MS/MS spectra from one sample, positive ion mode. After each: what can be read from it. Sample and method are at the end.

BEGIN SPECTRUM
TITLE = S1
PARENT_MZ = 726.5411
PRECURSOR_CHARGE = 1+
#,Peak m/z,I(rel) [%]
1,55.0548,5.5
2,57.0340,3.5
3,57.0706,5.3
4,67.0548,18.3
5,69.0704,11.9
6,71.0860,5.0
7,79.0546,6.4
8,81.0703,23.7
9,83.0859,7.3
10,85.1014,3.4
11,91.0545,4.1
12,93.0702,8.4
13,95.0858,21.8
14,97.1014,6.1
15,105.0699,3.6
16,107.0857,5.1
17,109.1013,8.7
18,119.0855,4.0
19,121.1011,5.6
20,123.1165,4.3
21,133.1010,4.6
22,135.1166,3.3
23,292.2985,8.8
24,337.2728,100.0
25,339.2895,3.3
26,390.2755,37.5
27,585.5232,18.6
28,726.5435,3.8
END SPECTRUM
Ion C41H77NO7P+, likely [M+H]+ of C41H76NO7P; structure open. Likely class: Glycerophospholipids. (p = 0.98). It comes off at 12.4 min.
Assigned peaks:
55.0548 C4H7+
57.0706 C4H9+
67.0548 C5H7+
69.0704 C5H9+
71.0860 C5H11+
79.0546 C6H7+
81.0703 C6H9+
83.0859 C6H11+
91.0545 C7H7+
93.0702 C7H9+
95.0858 C7H11+
97.1014 C7H13+
107.0857 C8H11+
109.1013 C8H13+
119.0855 C9H11+
121.1011 C9H13+
123.1165 C9H15+
133.1010 C10H13+
337.2728 C21H37O3+
390.2755 C20H41NO4P+
585.5232 C39H69O3+
726.5435 C41H77NO7P+ (precursor)

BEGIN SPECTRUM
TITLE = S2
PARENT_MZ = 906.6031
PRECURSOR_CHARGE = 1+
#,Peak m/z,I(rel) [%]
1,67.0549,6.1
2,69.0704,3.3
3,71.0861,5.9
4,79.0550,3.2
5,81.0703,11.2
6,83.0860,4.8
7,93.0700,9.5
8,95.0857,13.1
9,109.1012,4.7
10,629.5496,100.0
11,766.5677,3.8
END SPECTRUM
phosphatidylinositol; PI 38:3; C47H85O13P; [M+NH4]+. Sum composition; the individual chains are not resolved. It comes off at 12.1 min.
Assigned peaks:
67.0549 C5H7+
71.0861 C5H11+
81.0703 C6H9+
83.0860 C6H11+
93.0700 C7H9+
95.0857 C7H11+
109.1012 C8H13+
629.5496 C41H73O4+

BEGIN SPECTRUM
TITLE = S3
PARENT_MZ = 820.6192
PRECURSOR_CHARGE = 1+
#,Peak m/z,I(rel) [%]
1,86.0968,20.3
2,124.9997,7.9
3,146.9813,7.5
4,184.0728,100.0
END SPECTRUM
Ion C48H87NO7P+, likely [M+H]+ of C48H86NO7P; structure open. Likely class: Glycerophospholipids. (p = 0.92). It comes off at 12.4 min.
Assigned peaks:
86.0968 C5H12N+
124.9997 C2H6O4P+
184.0728 C5H15NO4P+

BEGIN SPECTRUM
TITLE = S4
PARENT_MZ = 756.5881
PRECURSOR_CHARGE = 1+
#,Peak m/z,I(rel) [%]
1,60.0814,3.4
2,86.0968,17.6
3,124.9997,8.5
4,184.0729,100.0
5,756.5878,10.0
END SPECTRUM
The ion is C43H83NO7P+. Likely class: Glycerophospholipids. (p = 0.99). It comes off at 12.4 min.
Assigned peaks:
86.0968 C5H12N+
124.9997 C2H6O4P+
184.0729 C5H15NO4P+
756.5878 C43H83NO7P+ (precursor)

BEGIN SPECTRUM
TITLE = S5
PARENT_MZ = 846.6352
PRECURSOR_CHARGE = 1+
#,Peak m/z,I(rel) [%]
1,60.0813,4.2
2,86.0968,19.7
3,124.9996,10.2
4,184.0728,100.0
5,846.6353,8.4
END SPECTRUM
Level 3: PC O-42:7 | C50H88NO7P | [M+H]+. Sum composition; the individual chains are not resolved. It comes off at 12.1 min.
Assigned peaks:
60.0813 C3H10N+
86.0968 C5H12N+
124.9996 C2H6O4P+
184.0728 C5H15NO4P+
846.6353 C50H89NO7P+ (precursor)

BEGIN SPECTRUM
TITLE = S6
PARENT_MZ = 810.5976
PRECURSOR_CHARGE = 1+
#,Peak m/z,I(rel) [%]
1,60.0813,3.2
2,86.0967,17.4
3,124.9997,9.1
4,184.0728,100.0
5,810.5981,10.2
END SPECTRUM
Fragments are those of a phosphatidylcholine. Mass fits PC 38:4, C46H84NO8P, as [M+H]+. It comes off at 12.1 min.
Assigned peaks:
86.0967 C5H12N+
124.9997 C2H6O4P+
184.0728 C5H15NO4P+
810.5981 C46H85NO8P+ (precursor)

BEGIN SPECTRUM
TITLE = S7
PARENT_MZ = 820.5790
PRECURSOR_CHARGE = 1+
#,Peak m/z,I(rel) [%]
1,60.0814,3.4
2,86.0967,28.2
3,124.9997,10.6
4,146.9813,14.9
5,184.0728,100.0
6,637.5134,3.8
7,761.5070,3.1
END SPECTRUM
Ion C47H83NO8P+, likely [M+H]+ of C47H82NO8P; structure open. Likely class: Glycerophospholipids. (p = 0.96). It comes off at 12.1 min.
Assigned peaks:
86.0967 C5H12N+
124.9997 C2H6O4P+
184.0728 C5H15NO4P+

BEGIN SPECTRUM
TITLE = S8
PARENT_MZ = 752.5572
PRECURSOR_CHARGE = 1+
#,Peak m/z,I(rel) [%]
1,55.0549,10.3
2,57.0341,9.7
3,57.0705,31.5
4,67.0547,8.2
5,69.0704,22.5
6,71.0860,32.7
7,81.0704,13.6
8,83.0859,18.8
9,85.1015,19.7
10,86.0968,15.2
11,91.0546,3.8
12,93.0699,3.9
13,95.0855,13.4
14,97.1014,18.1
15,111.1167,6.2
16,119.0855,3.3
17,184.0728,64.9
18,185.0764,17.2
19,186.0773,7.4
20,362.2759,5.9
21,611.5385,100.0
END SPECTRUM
Tentative composition C43H79NO7P+. (p = 0.76). It comes off at 12.4 min.
Assigned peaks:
55.0549 C4H7+
57.0341 C3H5O+
57.0705 C4H9+
67.0547 C5H7+
69.0704 C5H9+
71.0860 C5H11+
81.0704 C6H9+
83.0859 C6H11+
85.1015 C6H13+
86.0968 C5H12N+
95.0855 C7H11+
97.1014 C7H13+
111.1167 C8H15+
184.0728 C5H15NO4P+
611.5385 C41H71O3+

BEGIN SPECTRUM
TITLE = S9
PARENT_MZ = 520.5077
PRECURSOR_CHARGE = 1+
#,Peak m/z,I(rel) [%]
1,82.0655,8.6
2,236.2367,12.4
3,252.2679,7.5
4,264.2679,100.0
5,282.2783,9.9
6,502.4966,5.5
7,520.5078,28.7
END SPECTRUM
The ion is C34H66NO2+. Likely class: Sphingolipids. (p = 1.00). It comes off at 12.3 min.
Assigned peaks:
82.0655 C5H8N+
236.2367 C16H30N+
252.2679 C17H34N+
264.2679 C18H34N+
282.2783 C18H36NO+
520.5078 C34H66NO2+ (precursor)

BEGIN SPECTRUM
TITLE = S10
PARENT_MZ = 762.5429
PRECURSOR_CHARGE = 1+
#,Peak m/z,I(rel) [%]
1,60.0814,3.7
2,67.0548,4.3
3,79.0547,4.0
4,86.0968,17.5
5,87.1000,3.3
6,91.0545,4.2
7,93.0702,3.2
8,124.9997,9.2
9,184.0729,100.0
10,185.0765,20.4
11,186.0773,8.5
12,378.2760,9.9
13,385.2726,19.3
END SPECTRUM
ether phosphatidylcholine; PC O-36:7; C44H76NO7P; [M+H]+. It comes off at 12.3 min.
Assigned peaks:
67.0548 C5H7+
79.0547 C6H7+
86.0968 C5H12N+
91.0545 C7H7+
124.9997 C2H6O4P+
184.0729 C5H15NO4P+
378.2760 C19H41NO4P+

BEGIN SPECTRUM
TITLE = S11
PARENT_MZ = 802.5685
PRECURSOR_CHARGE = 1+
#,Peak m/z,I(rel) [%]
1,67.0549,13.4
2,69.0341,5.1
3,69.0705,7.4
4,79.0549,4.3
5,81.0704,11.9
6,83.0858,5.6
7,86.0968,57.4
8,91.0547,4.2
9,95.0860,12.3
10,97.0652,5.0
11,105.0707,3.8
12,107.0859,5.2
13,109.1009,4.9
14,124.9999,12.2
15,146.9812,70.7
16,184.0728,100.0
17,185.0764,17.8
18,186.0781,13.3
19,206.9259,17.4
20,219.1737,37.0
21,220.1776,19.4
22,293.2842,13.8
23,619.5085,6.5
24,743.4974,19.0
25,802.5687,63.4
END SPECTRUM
The ion is C45H82NNaO7P+. Likely class: Glycerophospholipids. This ion alone may not settle the call. (p = 0.91). It comes off at 12.0 min.
Assigned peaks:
67.0549 C5H7+
69.0341 C4H5O+
69.0705 C5H9+
79.0549 C6H7+
81.0704 C6H9+
83.0858 C6H11+
86.0968 C5H12N+
91.0547 C7H7+
95.0860 C7H11+
97.0652 C6H9O+
107.0859 C8H11+
109.1009 C8H13+
146.9812 C2H5NaO4P+
219.1737 C15H23O+
293.2842 C20H37O+
743.4974 C42H73NaO7P+ (loss of C3H9N)
802.5687 C45H82NNaO7P+ (precursor)

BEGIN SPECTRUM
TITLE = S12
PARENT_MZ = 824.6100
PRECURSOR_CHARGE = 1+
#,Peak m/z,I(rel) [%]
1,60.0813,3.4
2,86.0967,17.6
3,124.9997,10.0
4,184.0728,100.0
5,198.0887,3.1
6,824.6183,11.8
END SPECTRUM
The ion is C47H87NO8P+. Likely class: Glycerophospholipids. (p = 0.99). It comes off at 12.6 min.
Assigned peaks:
86.0967 C5H12N+
124.9997 C2H6O4P+
184.0728 C5H15NO4P+
824.6183 C47H87NO8P+ (precursor)

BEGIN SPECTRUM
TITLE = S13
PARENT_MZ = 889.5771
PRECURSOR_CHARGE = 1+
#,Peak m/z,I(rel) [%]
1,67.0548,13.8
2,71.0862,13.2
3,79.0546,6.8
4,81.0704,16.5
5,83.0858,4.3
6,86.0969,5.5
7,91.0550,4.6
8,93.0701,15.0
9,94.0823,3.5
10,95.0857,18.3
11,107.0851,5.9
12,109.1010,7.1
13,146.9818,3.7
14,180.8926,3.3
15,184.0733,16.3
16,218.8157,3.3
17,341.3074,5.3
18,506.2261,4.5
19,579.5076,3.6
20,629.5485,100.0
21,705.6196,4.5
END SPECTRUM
Ion C47H86O13P+, likely [M+H]+ of C47H85O13P; structure open. Likely class: Glycerophospholipids. (p = 0.93). It comes off at 12.2 min.
Assigned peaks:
67.0548 C5H7+
71.0862 C5H11+
79.0546 C6H7+
81.0704 C6H9+
83.0858 C6H11+
91.0550 C7H7+
93.0701 C7H9+
95.0857 C7H11+
107.0851 C8H11+
109.1010 C8H13+
184.0733 C9H12O4+•
629.5485 C41H73O4+

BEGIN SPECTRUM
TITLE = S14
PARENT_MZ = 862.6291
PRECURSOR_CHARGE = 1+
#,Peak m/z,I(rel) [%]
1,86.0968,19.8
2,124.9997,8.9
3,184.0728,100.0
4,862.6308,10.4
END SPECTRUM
phosphatidylcholine; PC 42:6; C50H88NO8P; [M+H]+. It comes off at 12.1 min.
Assigned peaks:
86.0968 C5H12N+
124.9997 C2H6O4P+
184.0728 C5H15NO4P+
862.6308 C50H89NO8P+ (precursor)

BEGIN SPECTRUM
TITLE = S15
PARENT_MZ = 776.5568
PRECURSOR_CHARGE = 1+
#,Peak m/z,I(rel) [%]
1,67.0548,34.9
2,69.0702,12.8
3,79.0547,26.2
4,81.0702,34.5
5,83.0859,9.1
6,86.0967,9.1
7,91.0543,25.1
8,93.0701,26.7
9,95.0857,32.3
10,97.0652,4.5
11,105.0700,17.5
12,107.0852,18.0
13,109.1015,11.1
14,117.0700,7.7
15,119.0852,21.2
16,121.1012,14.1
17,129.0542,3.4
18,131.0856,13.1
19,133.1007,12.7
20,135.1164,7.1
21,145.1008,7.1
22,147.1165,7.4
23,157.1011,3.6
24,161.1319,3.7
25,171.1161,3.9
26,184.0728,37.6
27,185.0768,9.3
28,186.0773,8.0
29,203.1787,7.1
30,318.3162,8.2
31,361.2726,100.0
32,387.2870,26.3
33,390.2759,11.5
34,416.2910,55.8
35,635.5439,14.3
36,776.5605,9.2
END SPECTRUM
The ion is C45H79NO7P+. Likely class: Glycerophospholipids. (p = 0.97). It comes off at 12.1 min.
Assigned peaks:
67.0548 C5H7+
69.0702 C5H9+
79.0547 C6H7+
81.0702 C6H9+
83.0859 C6H11+
86.0967 C5H12N+
91.0543 C7H7+
93.0701 C7H9+
95.0857 C7H11+
97.0652 C6H9O+
105.0700 C8H9+
107.0852 C8H11+
109.1015 C8H13+
117.0700 C9H9+
119.0852 C9H11+
121.1012 C9H13+
131.0856 C10H11+
133.1007 C10H13+
135.1164 C10H15+
145.1008 C11H13+
147.1165 C11H15+
184.0728 C5H15NO4P+
203.1787 C15H23+
318.3162 C22H40N+
361.2726 C23H37O3+
390.2759 C20H41NO4P+
416.2910 C26H40O4+•
776.5605 C45H79NO7P+ (precursor)

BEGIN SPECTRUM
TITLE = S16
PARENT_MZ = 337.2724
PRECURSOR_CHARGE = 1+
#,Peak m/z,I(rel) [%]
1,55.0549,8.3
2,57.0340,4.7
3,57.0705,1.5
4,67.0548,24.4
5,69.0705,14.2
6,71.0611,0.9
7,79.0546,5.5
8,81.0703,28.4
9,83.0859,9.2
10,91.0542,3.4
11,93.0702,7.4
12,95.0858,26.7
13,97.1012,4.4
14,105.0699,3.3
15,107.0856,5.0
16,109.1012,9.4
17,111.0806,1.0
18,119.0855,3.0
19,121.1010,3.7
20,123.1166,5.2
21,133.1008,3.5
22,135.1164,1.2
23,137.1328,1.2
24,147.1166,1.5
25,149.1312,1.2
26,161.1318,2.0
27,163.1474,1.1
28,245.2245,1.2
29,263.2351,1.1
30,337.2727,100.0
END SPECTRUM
The ion is C21H37O3+. Possibly formed in the source. (p = 1.00). It comes off at 12.2 min.
Assigned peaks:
55.0549 C4H7+
57.0340 C3H5O+
57.0705 C4H9+
67.0548 C5H7+
69.0705 C5H9+
79.0546 C6H7+
81.0703 C6H9+
83.0859 C6H11+
91.0542 C7H7+
93.0702 C7H9+
95.0858 C7H11+
97.1012 C7H13+
105.0699 C8H9+
107.0856 C8H11+
109.1012 C8H13+
119.0855 C9H11+
121.1010 C9H13+
123.1166 C9H15+
133.1008 C10H13+
135.1164 C10H15+
137.1328 C10H17+
147.1166 C11H15+
161.1318 C12H17+
337.2727 C21H37O3+ (precursor)

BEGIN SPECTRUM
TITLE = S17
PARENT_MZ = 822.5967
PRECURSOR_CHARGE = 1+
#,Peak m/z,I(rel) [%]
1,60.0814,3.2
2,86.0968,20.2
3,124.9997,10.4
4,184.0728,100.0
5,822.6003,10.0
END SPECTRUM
The ion is C47H85NO8P+. Likely class: Glycerophospholipids. (p = 0.99). It comes off at 12.3 min.
Assigned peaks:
86.0968 C5H12N+
124.9997 C2H6O4P+
184.0728 C5H15NO4P+
822.6003 C47H85NO8P+ (precursor)

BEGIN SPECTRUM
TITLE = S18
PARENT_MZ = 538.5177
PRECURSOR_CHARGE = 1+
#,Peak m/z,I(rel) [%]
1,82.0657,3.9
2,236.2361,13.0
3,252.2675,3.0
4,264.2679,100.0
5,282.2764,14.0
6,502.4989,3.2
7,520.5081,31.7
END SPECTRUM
Cer 18:1;O2/16:0, C34H67NO3, [M+H]+ (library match). Double-bond positions are not determined. Compound class: ceramide. It comes off at 12.3 min.
Assigned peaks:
264.2679 C18H34N+
502.4989 C34H64NO+ (loss of 2 H2O)
520.5081 C34H66NO2+ (loss of H2O)

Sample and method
Source: Homo sapiens
MS platform: Q-Exactive HF
Time: before training
Treatment: before mindfulness training (control)
Data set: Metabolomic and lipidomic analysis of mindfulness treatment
